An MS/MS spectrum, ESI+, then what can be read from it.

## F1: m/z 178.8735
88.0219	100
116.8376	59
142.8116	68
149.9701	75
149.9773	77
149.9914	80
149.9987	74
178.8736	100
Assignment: Unknown. Retention 11.7 min. Collision energy 35.

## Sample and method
Organism or sample type: Vibrio cholerae
Acquired on: Thermo Fusion Orbitrap
Study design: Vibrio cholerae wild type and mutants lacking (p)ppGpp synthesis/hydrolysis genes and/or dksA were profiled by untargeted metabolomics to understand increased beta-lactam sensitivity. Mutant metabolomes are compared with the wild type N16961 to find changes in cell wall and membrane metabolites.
Strain: N16961 background
Method: hilic pos
Material: bacterial cells
Sample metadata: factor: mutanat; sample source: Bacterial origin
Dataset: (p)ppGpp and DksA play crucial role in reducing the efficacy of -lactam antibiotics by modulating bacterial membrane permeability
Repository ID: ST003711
